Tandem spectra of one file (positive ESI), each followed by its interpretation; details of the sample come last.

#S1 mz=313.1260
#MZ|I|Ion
313.1259|100|C13H22NaO7+ (precursor)
266.9115|1|
248.9014|1|
227.0892|16|C9H16NaO5+ (C4H6O2 lost)
213.0734|25|C8H14NaO5+
209.0785|17|C9H14NaO4+
195.0629|3|C8H12NaO4+
192.9111|1|
141.0523|1|
127.0366|3|C4H8NaO3+
123.0416|1|
109.0260|1|
Call: Ion C13H22NaO7+, likely [M+Na]+ of C13H22O7; structure open. (p = 0.98). Eluted at 185 s.
Ranked candidates for C13H22O7 [M+Na]+: COC(=O)CC(C)OC(=O)CC(C)OC(=O)CC(C)O, p=13%; something else, p=87%

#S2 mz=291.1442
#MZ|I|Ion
205.1073|2|
191.0912|2|
187.0966|5|C9H15O4+
173.0810|4|C8H13O4+
169.0862|7|C9H13O3+
155.0703|6|C8H11O3+
119.0704|6|C5H11O3+
105.0547|20|C4H9O3+
101.0598|100|C5H9O2+
87.0442|68|C4H7O2+
83.0494|44|C5H7O+
Call: Ion C13H23O7+, likely [M+H]+ of C13H22O7; structure open. (p = 0.99). Eluted at 185 s.

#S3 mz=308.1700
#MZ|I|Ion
290.1751|4|
273.1335|6|C13H21O6+ (H2O + NH3 lost)
205.1072|17|C9H17O5+
191.0914|8|C8H15O5+
187.0966|26|C9H15O4+
175.1117|3|
173.0810|14|C8H13O4+
169.0860|19|C9H13O3+
155.0704|14|C8H11O3+
147.1168|3|
133.1013|7|C10H13+
119.0704|11|C5H11O3+
116.0707|12|
114.0550|3|
105.0547|24|C4H9O3+
101.0598|100|C5H9O2+
87.0442|56|C4H7O2+
83.0494|40|C5H7O+
Call: Ion C13H26NO7+, likely [M+NH4]+ of C13H22O7; structure open. (p = 0.99). Eluted at 186 s.
Ranked candidates for C13H22O7 [M+NH4]+: COC(=O)CC(C)OC(=O)CC(C)OC(=O)CC(C)O, p=6%; 3-[3-(4-hydroxybutanoyloxy)pentanoyloxy]butanoic acid, CCC(CC(=O)OC(C)CC(=O)O)OC(=O)CCCO, p=4%; something else, p=90%

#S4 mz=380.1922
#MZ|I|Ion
363.1646|1|
345.1551|2|
277.1284|17|C12H21O7+
259.1178|28|C12H19O6+
241.1071|6|
191.0915|35|C8H15O5+
173.0810|58|C8H13O4+
155.0704|89|C8H11O3+
131.0703|2|
105.0547|26|C4H9O3+
87.0442|100|C4H7O2+
Call: Ion C16H30NO9+, likely [M+NH4]+ of C16H26O9; structure open. (p = 1.00). Eluted at 193 s.
Ranked candidates for C16H26O9 [M+NH4]+: CC(O)CC(=O)OC(C)CC(=O)OC(C)CC(=O)OC(C)CC(=O)O, p=52%; something else, p=48%

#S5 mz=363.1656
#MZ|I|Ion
277.1279|2|
259.1180|7|C12H19O6+
241.1075|2|
191.0916|18|C8H15O5+
173.0810|31|C8H13O4+
158.9649|1|
155.0704|56|C8H11O3+
131.0702|1|
105.0548|24|C4H9O3+
90.9767|3|
87.0443|100|C4H7O2+
Call: Ion formula C16H27O9+; adduct and structure open. Likely class: Carboxylic acids and derivatives. (p = 1.00). Eluted at 194 s.

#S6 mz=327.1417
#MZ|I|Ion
327.1419|100|C14H24NaO7+ (precursor)
241.1049|5|C10H18NaO5+ (C4H6O2 lost)
227.0894|41|C9H16NaO5+
223.0944|12|C10H16NaO4+
209.0787|11|C9H14NaO4+
141.0523|3|C5H10NaO3+
127.0366|3|C4H8NaO3+
123.0418|1|
Call: Ion C14H24NaO7+, likely [M+Na]+ of C14H24O7; structure open. (p = 0.99). Eluted at 200 s.

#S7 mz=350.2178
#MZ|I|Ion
350.2227|14|
287.1502|9|C14H23O6+ (C2H9NO lost)
250.0750|14|
249.0720|6|
205.1072|15|C9H17O5+
201.1121|16|C10H17O4+
187.0969|26|C9H15O4+
183.1018|6|C10H15O3+
169.0866|13|C9H13O3+
164.0380|10|
163.0345|23|
150.0222|7|
149.0186|21|
119.0706|15|C5H11O3+
105.0548|6|C4H9O3+
101.0599|100|C5H9O2+
87.0442|15|C4H7O2+
83.0494|65|C5H7O+
Call: Ion C16H32NO7+, likely [M+NH4]+ of C16H28O7; structure open. (p = 0.93). Eluted at 200 s.

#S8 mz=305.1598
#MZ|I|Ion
205.1074|1|
201.1120|1|
187.0966|3|
183.1017|1|
169.0861|4|C9H13O3+
119.0704|6|C5H11O3+
105.0547|6|C4H9O3+
101.0598|100|C5H9O2+
87.0442|17|C4H7O2+
83.0494|52|C5H7O+
Call: Ion C14H25O7+, likely [M+H]+ of C14H24O7; structure open. (p = 0.99). Eluted at 201 s.

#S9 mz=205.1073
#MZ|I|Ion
187.1480|1|
159.0508|1|
139.0602|1|
131.9743|1|
130.0550|2|
119.0707|5|C5H11O3+ (C4H6O2 lost)
113.9638|2|
105.0548|19|C4H9O3+
101.0599|99|C5H9O2+
87.0443|100|C4H7O2+
83.0494|26|C5H7O+
Call: Ion C9H17O5+, likely [M+H]+ of C9H16O5; structure open. (p = 0.98). Eluted at 201 s.
Ranked candidates for C9H16O5 [M+H]+: 3-(3-hydroxybutanoyloxy)pentanoic acid, CCC(CC(=O)O)OC(=O)CC(C)O, p=10%; something else, p=90%

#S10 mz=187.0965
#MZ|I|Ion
181.9510|2|
178.0526|1|
153.8640|1|
146.9610|2|
146.0299|2|
145.1014|2|
143.9964|2|
119.9754|4|
116.8363|1|
101.0598|50|C5H9O2+ (C4H6O2 lost)
87.0443|11|C4H7O2+
86.9560|2|
84.9600|6|
83.0494|100|C5H7O+
81.0702|3|
Call: Ion formula C9H15O4+; adduct and structure open. (p = 1.00). Eluted at 201 s.

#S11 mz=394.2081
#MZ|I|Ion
377.1776|2|
291.1437|15|C13H23O7+
273.1335|25|C13H21O6+
270.8369|1|
259.1176|6|C12H19O6+
255.1225|6|
241.1081|3|
205.1072|26|C9H17O5+
191.0916|10|C8H15O5+
187.0967|38|C9H15O4+
173.0811|40|C8H13O4+
169.0861|40|C9H13O3+
155.0704|72|C8H11O3+
119.0703|8|C5H11O3+
105.0547|21|C4H9O3+
101.0598|98|C5H9O2+
87.0442|100|C4H7O2+
83.0494|81|C5H7O+
Call: Ion C17H32NO9+, likely [M+NH4]+ of C17H28O9; structure open. Likely class: Carboxylic acids and derivatives. (p = 1.00). Eluted at 206 s.
Ranked candidates for C17H28O9 [M+NH4]+: CCC(O)CC(=O)OC(C)CC(=O)OC(C)CC(=O)OC(C)CC(=O)O (in silico), p=9%; COC(=O)CC(C)OC(=O)CC(C)OC(=O)CC(C)OC(=O)CC(C)O (in silico), p=3%; something else, p=88%

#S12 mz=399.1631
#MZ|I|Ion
399.1629|100|C17H28NaO9+ (precursor)
349.2665|1|
313.1263|11|C13H22NaO7+ (C4H6O2 lost)
299.1106|17|C12H20NaO7+
295.1155|24|C13H20NaO6+
281.0998|1|C12H18NaO6+
259.8097|1|
227.0894|9|C9H16NaO5+
213.0735|23|C8H14NaO5+
209.0787|16|C9H14NaO4+
195.0628|9|C8H12NaO4+
127.0366|3|C4H8NaO3+
109.0255|1|
91.9028|1|
Call: Ion C17H28NaO9+, likely [M+Na]+ of C17H28O9; structure open. Likely class: Carboxylic acids and derivatives. (p = 1.00). Eluted at 207 s.
Ranked candidates for C17H28O9 [M+Na]+: COC(=O)CC(C)OC(=O)CC(C)OC(=O)CC(C)OC(=O)CC(C)O (in silico), p=20%; something else, p=80%

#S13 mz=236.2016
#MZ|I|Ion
236.2013|35|C15H26NO+ (precursor)
218.1907|100|C15H24N+ (H2O lost)
145.1010|5|
131.0857|14|
120.0809|21|C8H10N+
119.0855|2|
117.0700|14|C9H9+
114.1276|2|
109.1014|1|
106.0652|2|
105.0700|11|C8H9+
103.0544|1|
100.1118|2|
97.1014|4|C7H13+
91.0544|42|C7H7+
83.0855|1|
Call: Ion C15H26NO+, likely [M+H]+ of C15H25NO; structure open. Likely class: Benzene and substituted derivatives. (p = 0.99). Eluted at 207 s.
Ranked candidates for C15H25NO [M+H]+: 2-amino-1-phenylnonan-3-ol, CCCCCCC(O)C(N)Cc1ccccc1, p=14%; 2-amino-7-methyl-1-phenyloctan-3-ol, CC(C)CCCC(O)C(N)Cc1ccccc1, p=4%; something else, p=82%

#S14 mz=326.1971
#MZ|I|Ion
326.1967|19|C17H28NO5+ (precursor)
308.1855|14|C17H26NO4+ (H2O lost)
186.0767|4|
177.1280|5|C12H17O+
155.1431|6|C10H19O+
149.1329|6|C11H17+
135.1171|8|C10H15+
133.1013|3|
132.0656|100|C5H10NO3+
130.0496|4|
116.0708|17|C5H10NO2+
114.0550|11|C5H8NO2+
107.0856|5|C8H11+
95.0857|4|
93.0700|12|C7H9+
86.0602|33|C4H8NO+
81.0701|7|C6H9+
79.0545|3|
Call: Ion formula C17H28NO5+; adduct and structure open. (p = 0.97). Eluted at 208 s.

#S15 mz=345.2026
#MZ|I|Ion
345.2025|19|C16H29N2O6+ (precursor)
328.1759|83|C16H26NO6+ (NH3 lost)
300.1808|74|C15H26NO5+ (CH3NO lost)
292.1533|15|
194.1545|15|C12H20NO+
185.1535|25|C11H21O2+
177.1277|38|C12H17O+
167.1434|35|C11H19O+
155.1433|36|C10H19O+
149.1327|94|C11H17+
137.1326|46|C10H17+
133.0609|96|C4H9N2O3+
116.0345|12|C4H6NO3+
95.0857|54|C7H11+
93.0700|20|C7H9+
88.0395|100|C3H6NO2+
87.0555|72|C3H7N2O+
81.0701|63|C6H9+
Call: Ion C16H29N2O6+, likely [M+H]+ of C16H28N2O6; structure open. Likely class: Carboxylic acids and derivatives. (p = 0.97). Eluted at 209 s.

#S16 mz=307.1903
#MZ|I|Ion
307.1904|25|C18H27O4+ (precursor)
289.1806|6|C18H25O3+ (H2O lost)
271.1697|3|
251.1278|4|
249.1487|4|C15H21O3+ (C3H6O lost)
233.1181|2|
221.1542|2|
213.1275|3|
207.1383|42|C13H19O2+
189.1276|25|C13H17O+
171.1170|2|
163.0752|2|
151.0756|100|C9H11O2+
149.0960|2|
127.0755|4|C7H11O2+
123.0805|9|C8H11O+
113.0596|2|
109.0649|4|
Call: Ion formula C18H27O4+; adduct and structure open. (p = 0.97). Eluted at 210 s.

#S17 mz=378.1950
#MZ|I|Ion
378.1950|13|C17H32NO6S+ (precursor)
360.1842|6|C17H30NO5S+ (H2O lost)
314.1964|100|C16H28NO5+ (CH4OS lost)
296.1858|7|C16H26NO4+ (CH6O2S lost)
278.1753|4|C16H24NO3+
268.1910|30|C15H26NO3+
166.0534|42|C5H12NO3S+
160.0606|13|C6H10NO4+
155.1433|4|C10H19O+
149.1326|4|C11H17+
149.0268|6|C5H9O3S+
137.1326|13|C10H17+
131.0162|2|
114.0551|4|
102.0550|7|C4H8NO2+
95.0856|22|C7H11+
81.0701|20|C6H9+
75.0266|7|C3H7S+
Call: Ion C17H32NO6S+, likely [M+H]+ of C17H31NO6S; structure open. Likely class: Carboxylic acids and derivatives. (p = 0.92). Eluted at 210 s.

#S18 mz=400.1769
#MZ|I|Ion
400.1769|100|C17H31NNaO6S+ (precursor)
382.1663|5|C17H29NNaO5S+ (H2O lost)
336.1784|77|C16H27NNaO5+ (CH4OS lost)
309.1550|3|
292.1883|2|
292.1523|7|C14H23NNaO4+
253.1413|26|C12H22NaO4+
252.1570|4|C12H23NNaO3+
224.0532|4|C8H11NNaO5+
207.1356|2|
197.0300|2|
188.0354|7|
182.0431|1|
155.0188|1|
149.0211|5|C6H6NaO3+
142.0298|6|
124.0370|2|
98.0214|4|C2H5NNaO2+
Call: Ion C17H31NNaO6S+, likely [M+Na]+ of C17H31NO6S; structure open. Likely class: Carboxylic acids and derivatives. (p = 0.99). Eluted at 210 s.

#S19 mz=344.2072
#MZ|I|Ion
344.2072|33|C17H30NO6+ (precursor)
326.1968|15|C17H28NO5+ (H2O lost)
308.1863|6|C17H26NO4+ (2 H2O lost)
298.2013|17|C16H28NO4+ (CH2O2 lost)
280.1898|3|
177.1280|6|C12H17O+
167.1429|3|
149.1330|7|C11H17+
132.0657|100|C5H10NO3+
130.0500|6|C5H8NO3+
116.0707|9|C5H10NO2+
114.0551|5|C5H8NO2+
107.0855|4|
95.0854|5|C7H11+
93.0700|4|C7H9+
86.0602|42|C4H8NO+
83.0857|3|
81.0702|7|C6H9+
Call: Ion C17H30NO6+, likely [M+H]+ of C17H29NO6; structure open. Likely class: Carboxylic acids and derivatives. (p = 0.93). Eluted at 214 s.

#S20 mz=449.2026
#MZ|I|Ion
304.9701|3|
277.1298|8|
259.1175|19|C12H19O6+
241.1066|5|C12H17O5+
191.0916|23|C8H15O5+
173.0810|37|C8H13O4+
155.0704|100|C8H11O3+
143.0111|3|
105.0547|20|C4H9O3+
91.9021|3|
90.0305|2|
87.0442|78|C4H7O2+
Call: Ion formula C20H33O11+; adduct and structure open. Likely class: Carboxylic acids and derivatives. (p = 1.00). Eluted at 214 s.

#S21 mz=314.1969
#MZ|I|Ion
314.1989|5|C16H28NO5+ (precursor)
296.1859|23|C16H26NO4+ (H2O lost)
250.1808|5|C15H24NO2+ (CH2O2 + H2O lost)
177.1274|11|C12H17O+
159.1172|6|
153.1275|10|
149.1326|8|C11H17+
144.0655|7|
135.1168|25|
133.1015|4|
120.0657|100|C4H10NO3+
107.0856|11|C8H11+
102.0550|75|C4H8NO2+
95.0856|5|C7H11+
93.0700|21|C7H9+
91.0542|4|C7H7+
81.0702|14|C6H9+
79.0547|7|C6H7+
Call: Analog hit: FA 11:1 amide of threonine | [M+H]+ | delta +27.9949 | +CO. 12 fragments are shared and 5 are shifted. So [M+H]+ of C16H27NO5. The scaffold is a hypothesis. Eluted at 215 s.

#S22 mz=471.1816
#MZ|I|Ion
471.1820|100|C20H32NaO11+ (precursor)
424.2477|3|
385.1465|17|C16H26NaO9+ (C4H6O2 lost)
367.1372|14|C16H24NaO8+
299.1098|23|C12H20NaO7+
281.0998|33|C12H18NaO6+
227.0896|4|C9H16NaO5+
213.0733|10|C8H14NaO5+
195.0628|20|C8H12NaO4+
167.8459|3|
160.0089|3|
Call: Ion C20H32NaO11+, likely [M+Na]+ of C20H32O11; structure open. Likely class: Carboxylic acids and derivatives. (p = 0.99). Eluted at 215 s.
Ranked candidates for C20H32O11 [M+Na]+: CC(O)CC(=O)OC(C)CC(=O)OC(C)CC(=O)OC(C)CC(=O)OC(C)CC(=O)O, p=57%; something else, p=43%

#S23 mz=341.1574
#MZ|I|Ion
341.1576|100|C15H26NaO7+ (precursor)
241.1049|44|C10H18NaO5+
223.0944|26|C10H16NaO4+
141.0523|6|C5H10NaO3+
123.0418|2|C5H8NaO2+
Call: Ion C15H26NaO7+, likely [M+Na]+ of C15H26O7; structure open. (p = 0.97). Eluted at 216 s.

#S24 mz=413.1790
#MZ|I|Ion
413.1787|100|C18H30NaO9+ (precursor)
327.1421|2|C14H24NaO7+ (C4H6O2 lost)
313.1262|30|C13H22NaO7+
309.1313|26|C14H22NaO6+
260.7204|1|
245.7881|1|
236.9579|1|
227.0894|17|C9H16NaO5+
223.0944|11|C10H16NaO4+
213.0737|22|C8H14NaO5+
209.0785|22|C9H14NaO4+
127.0366|3|C4H8NaO3+
125.0009|1|
123.0414|1|
109.0262|1|
Call: Ion C18H30NaO9+, likely [M+Na]+ of C18H30O9; structure open. (p = 0.99). Eluted at 219 s.
Ranked candidates for C18H30O9 [M+Na]+: CCOC(=O)CC(C)OC(=O)CC(C)OC(=O)CC(C)OC(=O)CC(C)O (in silico), p=19%; something else, p=81%

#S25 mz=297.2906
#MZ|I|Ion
297.2903|89|C18H37N2O+ (precursor)
250.9390|18|
238.2168|100|C15H28NO+ (C3H9N lost)
232.9285|23|
222.9445|2|
214.9180|3|
204.9336|6|
196.1709|3|
194.9490|2|
186.9229|2|
176.9387|4|
167.1431|2|
158.9281|2|
149.1329|3|
116.0708|1|
112.0758|18|C6H10NO+
84.9599|4|
83.0858|3|
Call: Ion formula C18H37N2O+; adduct and structure open. (p = 0.99). Eluted at 219 s.

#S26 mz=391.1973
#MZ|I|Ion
219.1230|1|
205.1073|4|
201.1118|4|C10H17O4+
187.0965|11|C9H15O4+
183.1019|4|C10H15O3+
173.0804|4|C8H13O4+
169.0860|16|C9H13O3+
167.0335|4|C8H7O4+
155.0705|5|C8H11O3+
149.0235|35|C8H5O3+
119.0706|4|C5H11O3+
105.0546|6|C4H9O3+
101.0599|86|C5H9O2+
87.0442|28|C4H7O2+
83.0494|100|C5H7O+
Call: Ion C18H31O9+, likely [M+H]+ of C18H30O9; structure open. Likely class: Carboxylic acids and derivatives. (p = 0.98). Eluted at 219 s.

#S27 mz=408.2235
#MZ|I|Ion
305.1601|4|
291.1440|2|
287.1491|8|C14H23O6+
273.1335|5|C13H21O6+
269.1387|2|
219.1232|2|
205.1073|11|C9H17O5+
201.1123|7|C10H17O4+
187.0967|25|C9H15O4+
183.1017|7|C10H15O3+
173.0810|6|C8H13O4+
169.0861|31|C9H13O3+
155.0704|11|C8H11O3+
119.0704|5|C5H11O3+
105.0547|7|C4H9O3+
101.0598|83|C5H9O2+
87.0442|25|C4H7O2+
83.0494|100|C5H7O+
Call: Ion C18H34NO9+, likely [M+NH4]+ of C18H30O9; structure open. (p = 0.98). Eluted at 220 s.

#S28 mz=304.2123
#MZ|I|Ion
286.2023|38|C15H28NO4+ (H2O lost)
268.1902|5|C15H26NO3+ (2 H2O lost)
263.1628|3|
240.1963|5|C14H26NO2+ (CH2O2 + H2O lost)
231.0784|2|
175.0159|3|
167.1434|2|C11H19O+
149.1323|12|C11H17+
121.1016|4|C9H13+
120.0656|100|C4H10NO3+
120.0032|3|
111.0804|4|C7H11O+
107.0857|5|C8H11+
102.0551|55|C4H8NO2+
95.0856|3|C7H11+
93.0699|5|C7H9+
83.0858|12|C6H11+
81.0704|3|C6H9+
Call: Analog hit: 3-hydroxydecanoyl threonine | CCCCCCCC(O)CC(=O)NC(C(=O)O)C(C)O | [M+H]+ | delta +14.0157 | +CH2. (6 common, 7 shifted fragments) Formula C15H29NO5, [M+H]+. The link is tentative. Eluted at 220 s.

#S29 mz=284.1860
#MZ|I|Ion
284.1858|22|C15H26NO4+ (precursor)
266.1754|56|C15H24NO3+ (H2O lost)
238.1810|12|C14H24NO2+ (CH2O2 lost)
220.1701|9|C14H22NO+ (CH2O2 + H2O lost)
177.1278|20|C12H17O+
149.1328|15|C11H17+
135.1167|26|C10H15+
133.1010|9|C10H13+
116.0707|100|C5H10NO2+
114.0552|17|C5H8NO2+
109.1014|8|C8H13+
107.0857|18|C8H11+
95.0857|11|C7H11+
93.0699|29|C7H9+
91.0541|9|C7H7+
90.0551|62|C3H8NO2+
81.0701|14|C6H9+
79.0544|10|C6H7+
Call: Ion formula C15H26NO4+; adduct and structure open. Likely class: Carboxylic acids and derivatives. (p = 1.00). Eluted at 221 s.

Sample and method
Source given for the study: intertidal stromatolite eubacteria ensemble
MS platform: Q Exactive
Preparation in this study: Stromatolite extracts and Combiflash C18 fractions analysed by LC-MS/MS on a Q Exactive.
Run details: setting: intertidal pool; material: stromatolite; flag: 7
Title: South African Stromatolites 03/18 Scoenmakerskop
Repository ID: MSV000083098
